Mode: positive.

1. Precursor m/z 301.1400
dominant [>50%]: m/z 116.0709 [C5H10NO2+] 128.0710 [C6H10NO2+] 283.1293 [C13H19N2O5+ (H2O lost)]
major [15-50%]: m/z 70.0655 [C4H8N+] 86.0966 [C5H12N+] 98.0603 [C5H8NO+] 140.0711 [C7H10NO2+] 157.0975 [C7H13N2O2+] 200.1401 215.1395 [C10H19N2O3+ (C3H2O3 lost)] 227.1030 [C10H15N2O4+ (C3H6O2 lost)] 239.1031 [C11H15N2O4+ (C2H6O2 lost)] 284.1331 301.1392 [C13H21N2O6+ (precursor)]
minor [4-15%]: m/z 72.0811 [C4H10N+] 84.0446 [C4H6NO+] 84.0810 [C5H10N+] 112.0760 [C6H10NO+] 120.0812 [C8H10N+] 129.0743 137.0463 158.0816 [C7H12NO3+] 166.0866 [C9H12NO2+] 181.0977 [C9H13N2O2+] 183.1133 [C9H15N2O2+] 185.0926 [C8H13N2O3+] 209.0926 [C10H13N2O3+ (C3H8O3 lost)]
trace [<4%]: m/z 60.0449 96.0446 100.0759 110.0604 130.0866 142.0869 154.9420 228.1064 265.1187
Interpretation: C13H21N2O6+; most likely C13H20N2O6 as [M+H]+. No structure assigned. Confidence 0.81. RT = 31 s

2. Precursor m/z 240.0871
dominant [>50%]: m/z 140.0347 [C6H6NO3+] 240.0870 [C11H14NO5+ (precursor)]
major [15-50%]: m/z 101.0599 [C5H9O2+] 194.0819 [C10H12NO3+ (CH2O2 lost)]
minor [4-15%]: m/z 55.0548 [C4H7+] 112.0396 [C5H6NO2+] 126.0666 141.0380 150.0553 [C8H8NO2+ (C3H6O3 lost)] 180.1024
trace [<4%]: m/z 70.0655 83.0494 84.0810 85.0650 109.0763 114.0665 122.0239 123.0681 130.0867 142.0479 162.0917 164.0708 195.0851 195.1498 196.0975 222.0764
Interpretation: C11H14NO5+; most likely C11H13NO5 as [M+H]+. No structure assigned. Confidence 0.95. RT = 21 s

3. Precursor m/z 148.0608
dominant [>50%]: m/z 84.0446 [C4H6NO+ (CH2O2 + H2O lost)]
major [15-50%]: m/z 102.0552 [C4H8NO2+ (CH2O2 lost)] 130.0503 [C5H8NO3+ (H2O lost)]
minor [4-15%]: m/z 56.0500 [C3H6N+ (C2H4O4 lost)] 84.0810 85.0479 104.0530 148.0608 [C5H10NO4+ (precursor)]
trace [<4%]: m/z 85.0286 [C4H5O2+ (CH5NO2 lost)] 88.0394 130.0867 133.0322
Interpretation: [M+H]+ of glutamic acid (C5H9NO4); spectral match. NC(CCC(=O)O)C(=O)O. RT = 24 s

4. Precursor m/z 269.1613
dominant [>50%]: m/z 137.0463 [C5H5N4O+]
major [15-50%]: m/z 110.0715 [C5H8N3+]
minor [4-15%]: m/z 70.0655 [C4H8N+] 86.0966 [C5H12N+] 132.1024 [C6H14NO2+] 136.0623 138.0496 140.0347 [C6H6NO3+] 269.1610 [C12H21N4O3+ (precursor)]
trace [<4%]: m/z 84.0810 85.0650 87.1000 111.0749 116.0709 133.1057 136.0762 138.0434 156.0770 170.0426 199.1085 223.1555 251.1506
Interpretation: C12H21N4O3+; most likely C12H20N4O3 as [M+H]+. No structure assigned. Confidence 0.98. RT = 21 s.
Structure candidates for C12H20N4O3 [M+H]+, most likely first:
- Histidinyl-Isoleucine, CCC(C)C(NC(=O)C(N)Cc1c[nH]cn1)C(=O)O (12%)
- Histidinyl-Leucine, CC(C)CC(NC(=O)C(N)Cc1c[nH]cn1)C(=O)O (10%)
- none of these (78%)

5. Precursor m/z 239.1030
dominant [>50%]: m/z 136.0762 [C8H10NO+] 182.0818 [C9H12NO3+ (C2H3NO lost)]
major [15-50%]: m/z 110.0603 140.0690 165.0550 [C9H9O3+ (C2H6N2O lost)] 193.0980 [C10H13N2O2+ (CH2O2 lost)] 239.1026 [C11H15N2O4+ (precursor)]
minor [4-15%]: m/z 55.0548 70.0655 [C4H8N+] 84.0446 84.0810 [C5H10N+] 85.0650 86.0966 [C5H12N+] 101.0600 108.0446 119.0496 [C8H7O+] 120.0811 [C8H10N+] 122.0604 123.0444 [C7H7O2+] 129.1026 137.0795 140.0347 [C6H6NO3+ (C5H9NO lost)] 147.0445 [C9H7O2+ (C2H8N2O2 lost)] 152.0710 166.0584 180.0658 183.0853 192.0886 193.9306 194.0819 [C10H12NO3+ (CH3NO lost)] 194.1013 194.1182 221.0927 [C11H13N2O3+ (H2O lost)] 222.0765 [C11H12NO4+ (NH3 lost)] 222.1129 223.1445
Interpretation: C11H14N2O4, [M+H]+: Gly-Tyr or an isomer (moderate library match). NCC(=O)NC(Cc1ccc(O)cc1)C(=O)O Co-elutes with scan 1, which gives this ion as a fragment: possibly formed in the source. RT = 28 s

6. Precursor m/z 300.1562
dominant [>50%]: m/z 70.0655 [C4H8N+] 84.0810 [C5H10N+] 114.0665 [C4H8N3O+] 116.0709 [C5H10NO2+] 283.1291 [C13H19N2O5+ (NH3 lost)]
major [15-50%]: m/z 72.0811 [C4H10N+] 84.0446 [C4H6NO+] 86.0966 [C5H12N+] 100.0759 [C5H10NO+] 110.0715 [C5H8N3+] 114.0916 [C6H12NO+] 140.0711 [C7H10NO2+] 141.0664 [C6H9N2O2+] 158.0815 [C7H12NO3+] 199.1085 [C9H15N2O3+] 237.1236 [C12H17N2O3+ (CH5NO2 lost)] 265.1189 [C13H17N2O4+ (H2O + NH3 lost)] 300.1584 [C13H22N3O5+ (precursor)]
minor [4-15%]: m/z 86.0602 [C4H8NO+] 126.0554 [C6H8NO2+] 126.0918 [C7H12NO+] 128.0710 [C6H10NO2+] 129.1025 [C6H13N2O+] 130.0867 [C6H12NO2+] 152.0708 [C8H10NO2+] 157.0970 [C7H13N2O2+] 158.0927 [C6H12N3O2+] 173.0923 [C7H13N2O3+] 185.0927 [C8H13N2O3+] 193.0323 195.0119 254.1503 [C12H20N3O3+ (CH2O2 lost)] 255.1345 [C12H19N2O4+ (CH3NO lost)] 256.1295 [C11H18N3O4+ (C2H4O lost)] 282.1461 [C13H20N3O4+ (H2O lost)] 284.1346
Interpretation: C13H22N3O5+; most likely C13H21N3O5 as [M+H]+. No structure assigned. Confidence 0.97. RT = 25 s

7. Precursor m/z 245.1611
dominant [>50%]: m/z 245.1611 [C10H21N4O3+ (precursor)]
major [15-50%]: m/z 70.0655 [C4H8N+] 72.0812 [C4H10N+] 86.0966 116.0709 [C5H10NO2+] 158.0926 [C6H12N3O2+ (C4H9NO lost)] 175.1194 [C6H15N4O2+ (C4H6O lost)] 183.1134 186.1131 [C9H16NO3+ (CH5N3 lost)] 228.1344 [C10H18N3O3+ (NH3 lost)]
minor [4-15%]: m/z 60.0562 84.0446 84.0810 88.0759 [C4H10NO+] 100.0758 112.0872 [C5H10N3+] 113.0712 [C5H9N2O+] 115.0869 [C5H11N2O+] 118.0865 128.0710 130.0868 132.0659 154.0865 158.0818 168.0659 185.1291 [C9H17N2O2+ (CH4N2O lost)] 229.1187
trace [<4%]: m/z 71.0495 [C4H7O+] 114.1030 [C5H12N3+] 124.0873 129.1027 142.1231 [C8H16NO+] 200.0923 200.1290 227.1505 [C10H19N4O2+ (H2O lost)] 228.0870
Interpretation: C10H20N4O3, [M+H]+: C4:0 N-Acyl Arginine or an isomer (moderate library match). CCCC(=O)NC(CCCN=C(N)N)C(=O)O. RT = 27 s

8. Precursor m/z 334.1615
dominant [>50%]: m/z 86.0966 [C5H12N+] 173.1289 [C8H17N2O2+] 187.1447 [C9H19N2O2+]
major [15-50%]: m/z 70.0656 [C4H8N+] 84.0810 [C5H10N+] 120.0812 [C8H10N+] 201.1240 [C9H17N2O3+] 215.1395 [C10H19N2O3+]
minor [4-15%]: m/z 56.0501 [C3H6N+] 60.0449 [C2H6NO+] 72.0812 [C4H10N+] 74.0604 [C3H8NO+] 87.0555 [C3H7N2O+] 101.0712 [C4H9N2O+] 110.0716 [C5H8N3+] 116.0709 [C5H10NO2+] 125.0237 [C6H5O3+] 129.1026 [C6H13N2O+] 130.0867 [C6H12NO2+] 132.0845 142.1232 [C8H16NO+] 143.1184 [C7H15N2O+] 147.0558 [C8H7N2O+] 153.0662 [C7H9N2O2+] 156.0771 [C6H10N3O2+] 166.0866 [C9H12NO2+] 174.1323 188.1481 189.0075 189.0877 [C7H13N2O4+] 203.1034 [C8H15N2O4+] 205.0867 [C12H13O3+] 206.0816 [C11H12NO3+] 271.1193 299.1148 316.1876
Interpretation: C13H24N3O7+; most likely C13H23N3O7 as [M+H]+. No structure assigned. Confidence 0.94. RT = 31 s

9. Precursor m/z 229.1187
dominant [>50%]: m/z 72.0811 [C4H10N+] 84.0446 [C4H6NO+] 100.0758 [C5H10NO+] 118.0865 [C5H12NO2+] 183.1134 [C9H15N2O2+ (CH2O2 lost)]
major [15-50%]: m/z 70.0655 [C4H8N+] 142.0867 [C7H12NO2+ (C3H5NO2 lost)] 184.1086 229.1188 [C10H17N2O4+ (precursor)]
minor [4-15%]: m/z 73.0845 81.0337 [C5H5O+] 83.0606 [C4H7N2+] 84.0810 [C5H10N+] 86.0966 [C5H12N+] 88.0759 [C4H10NO+] 90.0551 [C3H8NO2+] 98.0602 [C5H8NO+] 113.0348 [C4H5N2O2+] 114.0665 114.0917 [C6H12NO+] 115.0869 [C5H11N2O+] 116.0709 [C5H10NO2+] 138.0918 [C8H12NO+ (C2H5NO3 lost)] 140.0711 [C7H10NO2+ (C3H7NO2 lost)] 155.1182 [C8H15N2O+ (C2H2O3 lost)] 159.0766 [C6H11N2O3+ (C4H6O lost)] 182.0818 [C9H12NO3+ (CH5NO lost)] 184.1167 193.0978 [C10H13N2O2+ (2 H2O lost)] 194.0818 [C10H12NO3+ (H2O + NH3 lost)] 196.0611 211.1082 [C10H15N2O3+ (H2O lost)] 212.0922 [C10H14NO4+ (NH3 lost)] 212.1034
trace [<4%]: m/z 60.0813 124.0761
Interpretation: C10H17N2O4+; most likely C10H16N2O4 as [M+H]+. No structure assigned. Confidence 0.72. RT = 22 s.
Structure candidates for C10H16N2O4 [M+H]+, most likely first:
- Pyroglutamylvaline, CC(C)C(NC(=O)C1CCC(=O)N1)C(=O)O (19%)
- 3-(3,6-dioxo-5-propan-2-ylpiperazin-2-yl)propanoic acid, CC(C)C1NC(=O)C(CCC(=O)O)NC1=O (3%)
- none of these (78%)

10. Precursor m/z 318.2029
dominant [>50%]: m/z 72.0812 [C4H10N+] 86.0966 [C5H12N+] 171.1496 [C9H19N2O+]
major [15-50%]: m/z 126.0918 [C7H12NO+] 144.1024 [C7H14NO2+] 154.0866 [C8H12NO2+] 157.1338 [C8H17N2O+] 173.1289 [C8H17N2O2+] 199.1449 [C10H19N2O2+]
minor [4-15%]: m/z 55.0548 [C4H7+] 70.0656 [C4H8N+] 73.0845 84.0810 [C5H10N+] 98.0966 [C6H12N+] 120.0659 [C4H10NO3+] 121.0652 [C8H9O+] 130.0503 [C5H8NO3+] 130.0867 [C6H12NO2+] 147.0769 [C5H11N2O3+] 158.9741 172.1529 185.1291 [C9H17N2O2+] 185.1654 [C10H21N2O+] 201.1240 [C9H17N2O3+] 204.9801 219.1342 [C9H19N2O4+ (C5H9NO lost)] 273.1817 [C13H25N2O4+ (CH3NO lost)] 301.0010
trace [<4%]: m/z 74.0605 84.0447 101.0599 118.0866 129.1026 199.1081 203.9721 213.1605
Interpretation: C14H28N3O5+; most likely C14H27N3O5 as [M+H]+. No structure assigned. Confidence 1.00. RT = 29 s

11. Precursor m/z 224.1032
dominant [>50%]: m/z 112.0508 [C4H6N3O+] 206.0929 [C10H12N3O2+ (H2O lost)]
major [15-50%]: m/z 164.0822 [C8H10N3O+ (C2H4O2 lost)]
minor [4-15%]: m/z 88.0759 [C4H10NO+] 101.0600 [C5H9O2+] 108.0446 [C6H6NO+] 111.0443 [C6H7O2+] 114.0666 [C4H8N3O+] 122.0604 [C7H8NO+] 123.0920 [C7H11N2+] 163.0868 [C9H11N2O+ (CH3NO2 lost)] 178.0866 180.0660 [C9H10NO3+ (CH4N2 lost)] 207.0966
trace [<4%]: m/z 55.0548 70.0655 83.0494 84.0446 84.0810 95.0493 120.0811 136.0762 137.0464 146.0603 150.0553 152.0710 163.0744 165.0664 165.0855 178.0981 179.0822 193.0727 205.0977 207.1125 208.0976
Interpretation: C10H14N3O3+; most likely C10H13N3O3 as [M+H]+. No structure assigned. Confidence 0.81. RT = 28 s

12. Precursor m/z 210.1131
dominant [>50%]: m/z 123.0444 [C7H7O2+ (C4H9NO lost)] 164.1074 [C10H14NO+ (CH2O2 lost)] 165.0550 [C9H9O3+ (C2H7N lost)] 210.1131 [C11H16NO3+ (precursor)]
major [15-50%]: m/z 101.0599 [C5H9O2+] 119.0495 [C8H7O+ (C3H9NO2 lost)] 147.0445 [C9H7O2+ (C2H9NO lost)]
minor [4-15%]: m/z 55.0548 [C4H7+] 58.0657 [C3H8N+] 95.0493 [C6H7O+] 109.0763 111.0556 124.0478 148.0478 150.0553 [C8H8NO2+ (C3H8O lost)] 165.1106 166.0583 166.0978 167.0818 176.0710 [C10H10NO2+ (CH6O lost)] 193.0979 194.0820 [C10H12NO3+ (CH4 lost)] 195.0771
trace [<4%]: m/z 70.0656 83.0494 84.0810 86.0967 120.0528 120.0811 121.0651 164.0822 166.0869 192.0661
Interpretation: C11H16NO3+; most likely C11H15NO3 as [M+H]+. No structure assigned. Confidence 0.98. RT = 23 s.
Structure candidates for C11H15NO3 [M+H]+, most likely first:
- CN(C)C(Cc1ccc(O)cc1)C(=O)O (24%)
- none of these (76%)

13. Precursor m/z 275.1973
dominant [>50%]: m/z 138.0555 [C7H8NO2+] 173.1290 [C8H17N2O2+] 275.1969 [C13H27N2O4+ (precursor)]
major [15-50%]: m/z 84.0810 [C5H10N+] 86.0966 [C5H12N+] 126.0553 [C6H8NO2+] 130.0867 [C6H12NO2+] 144.0660 [C6H10NO3+] 201.1240 [C9H17N2O3+ (C4H10O lost)]
minor [4-15%]: m/z 60.0449 [C2H6NO+] 70.0655 [C4H8N+] 72.0811 [C4H10N+] 84.0446 [C4H6NO+] 87.0555 [C3H7N2O+] 96.0446 [C5H6NO+] 98.0604 [C5H8NO+] 100.0759 [C5H10NO+] 101.0598 [C5H9O2+] 112.0760 [C6H10NO+] 124.1125 [C8H14N+] 128.1075 [C7H14NO+] 129.1026 [C6H13N2O+] 139.0586 140.0711 [C7H10NO2+] 142.1231 [C8H16NO+] 152.0709 158.1177 [C8H16NO2+] 168.0659 169.1338 [C9H17N2O+] 174.1322 186.0766 187.1447 [C9H19N2O2+ (C4H8O2 lost)] 205.1552 [C9H21N2O3+ (C4H6O lost)] 239.1756 [C13H23N2O2+ (2 H2O lost)] 257.1863 [C13H25N2O3+ (H2O lost)] 259.1083
Interpretation: C13H27N2O4+; most likely C13H26N2O4 as [M+H]+. No structure assigned. Class: Carboxylic acids and derivatives. Confidence 0.93. RT = 31 s

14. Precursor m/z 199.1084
dominant [>50%]: m/z 163.0869 [C9H11N2O+ (2 H2O lost)] 181.0976 [C9H13N2O2+ (H2O lost)] 199.1084 [C9H15N2O3+ (precursor)]
major [15-50%]: m/z 70.0655 [C4H8N+] 86.0966 [C5H12N+] 153.1026 [C8H13N2O+ (CH2O2 lost)]
minor [4-15%]: m/z 72.0812 [C4H10N+] 84.0810 [C5H10N+] 112.0760 [C6H10NO+ (C3H5NO2 lost)] 125.0714 [C6H9N2O+ (C3H6O2 lost)] 128.0710 [C6H10NO2+ (C3H5NO lost)] 128.9511 133.0765 [C8H9N2+ (CH6O3 lost)] 135.0921 [C8H11N2+ (CH2O2 + H2O lost)] 136.0763 [C8H10NO+ (CH5NO2 lost)] 137.0715 [C7H9N2O+ (C2H6O2 lost)] 140.0712 [C7H10NO2+ (C2H5NO lost)] 151.0870 [C8H11N2O+ (CH4O2 lost)] 154.0866 [C8H12NO2+ (CH3NO lost)] 164.0903 171.0883 182.0819 [C9H12NO3+ (NH3 lost)] 182.1010
trace [<4%]: m/z 69.0703 [C5H9+] 121.0763 [C7H9N2+ (C2H6O3 lost)] 131.9747 139.0507 [C6H7N2O2+ (C3H8O lost)] 145.0764 [C9H9N2+ (3 H2O lost)] 152.0710 [C8H10NO2+ (CH5NO lost)] 154.0503 [C7H8NO3+ (C2H7N lost)] 154.1230 155.0820 156.0653 [C7H10NO3+ (C2H5N lost)] 175.1195 180.0663 180.0854
Interpretation: Composition C9H15N2O3+; not identified further. Confidence 1.00. RT = 26 s

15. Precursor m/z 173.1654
dominant [>50%]: m/z 86.0967 [C5H12N+ (C4H9NO lost)] 173.1654 [C9H21N2O+ (precursor)]
major [15-50%]: m/z 72.0812 [C4H10N+] 114.0917 [C6H12NO+ (C3H9N lost)] 128.0711 131.1185 [C6H15N2O+ (C3H6 lost)] 139.0759 156.0481 156.1387 [C9H18NO+ (NH3 lost)]
minor [4-15%]: m/z 70.0656 [C4H8N+] 71.0496 [C4H7O+] 79.0546 [C6H7+ (C3H14N2O lost)] 83.0494 [C5H7O+ (C4H14N2 lost)] 84.0446 [C4H6NO+ (C5H15N lost)] 87.0556 [C3H7N2O+ (C6H14 lost)] 87.0999 93.0701 [C7H9+ (C2H12N2O lost)] 96.0558 97.0650 99.0443 100.0759 [C5H10NO+ (C4H11N lost)] 103.1233 [C5H15N2+ (C4H6O lost)] 105.9351 111.0444 112.0509 114.0189 114.0554 116.0708 118.0866 126.0377 128.1074 [C7H14NO+ (C2H7N lost)] 128.1439 [C8H18N+ (CH3NO lost)] 128.9513 129.1027 [C6H13N2O+ (C3H8 lost)] 137.0603 156.0659
Interpretation: C9H21N2O+; most likely C9H20N2O as [M+H]+. No structure assigned. Confidence 0.95. RT = 30 s

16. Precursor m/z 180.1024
dominant [>50%]: m/z 180.1023 [C10H14NO2+ (precursor)]
major [15-50%]: m/z 121.0651 [C8H9O+ (C2H5NO lost)] 136.0762 [C8H10NO+ (C2H4O lost)] 154.0978
minor [4-15%]: m/z 94.0653 [C6H8N+ (C4H6O2 lost)] 111.9686 123.0444 [C7H7O2+ (C3H7N lost)] 135.0921 136.0874 147.0444 150.0553 [C8H8NO2+ (C2H6 lost)] 164.0708 [C9H10NO2+ (CH4 lost)] 165.0550
trace [<4%]: m/z 60.0813 [C3H10N+] 70.0654 [C4H8N+] 80.0497 [C5H6N+] 85.0650 [C5H9O+ (C5H5NO lost)] 91.0543 [C7H7+ (C3H7NO2 lost)] 93.0700 95.0604 96.0446 [C5H6NO+ (C5H8O lost)] 108.0685 109.0763 112.9670 119.0495 [C8H7O+ (C2H7NO lost)] 121.0763 122.0605 [C7H8NO+ (C3H6O lost)] 122.0685 136.0638 137.0670 139.9637 140.9623 151.0870 162.0917 [C10H12NO+ (H2O lost)] 163.0867 164.0583
Interpretation: Composition C10H14NO2+; not identified further. Confidence 0.99. RT = 28 s

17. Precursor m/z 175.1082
dominant [>50%]: m/z 72.0811 [C4H10N+ valine immonium] 118.0865 [C5H12NO2+ (C2H3NO lost)] 129.1026 [C6H13N2O+ (CH2O2 lost)]
minor [4-15%]: m/z 70.0655 [C4H8N+] 73.0845 87.0442 [C4H7O2+ (C3H8N2O lost)] 113.0712 [C5H9N2O+ (C2H6O2 lost)] 115.0869 [C5H11N2O+ (C2H4O2 lost)] 116.0709 [C5H10NO2+ (C2H5NO lost)] 119.0899 128.0710 [C6H10NO2+ (CH5NO lost)] 130.1060 130.1231 159.0766 [C6H11N2O3+ (CH4 lost)] 175.1082 [C7H15N2O3+ (precursor)]
trace [<4%]: m/z 55.0548 [C4H7+] 57.0453 71.0608 84.0446 [C4H6NO+ (C3H9NO2 lost)] 98.0602 [C5H8NO+ (C2H7NO2 lost)] 104.0708 [C4H10NO2+ (C3H5NO lost)] 114.0553 [C5H8NO2+ (C2H7NO lost)] 157.0973 [C7H13N2O2+ (H2O lost)] 158.0814
Interpretation: Putatively Gly-Val (C7H14N2O3, [M+H]+): CC(C)C(NC(=O)CN)C(=O)O A positional isomer or stereoisomer could give the same spectrum. RT = 23 s

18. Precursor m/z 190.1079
dominant [>50%]: m/z 102.0916 [C5H12NO+ (C3H4O3 lost)] 144.1024 [C7H14NO2+ (CH2O2 lost)] 144.1387 160.0760
major [15-50%]: m/z 83.0494 [C5H7O+] 84.0446 [C4H6NO+] 84.0810 [C5H10N+] 85.0650 [C5H9O+] 86.0966 [C5H12N+] 116.0710 [C5H10NO2+ (C3H6O2 lost)] 126.1282 130.0504 [C5H8NO3+ (C3H8O lost)] 148.0761 148.0972 [C6H14NO3+ (C2H2O lost)] 154.0866 [C8H12NO2+ (2 H2O lost)] 172.0972 [C8H14NO3+ (H2O lost)]
minor [4-15%]: m/z 55.0548 [C4H7+] 60.0449 [C2H6NO+] 70.0656 [C4H8N+] 72.0812 [C4H10N+] 81.0338 [C5H5O+] 88.0395 [C3H6NO2+] 90.0552 [C3H8NO2+] 98.0602 [C5H8NO+ (C3H8O3 lost)] 100.0759 [C5H10NO+ (C3H6O3 lost)] 102.0551 [C4H8NO2+ (C4H8O2 lost)] 105.9632 121.9666 126.0919 [C7H12NO+ (CH2O2 + H2O lost)] 130.0867 [C6H12NO2+ (C2H4O2 lost)] 145.1058 145.1422 155.0342 161.0794 172.1335 190.1078 [C8H16NO4+ (precursor)]
Interpretation: Composition C8H16NO4+; not identified further. Confidence 0.98. RT = 29 s

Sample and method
Acquired on: maXis II
Run type: standard
Project: Foodomics - Workshop Dataset
Accession: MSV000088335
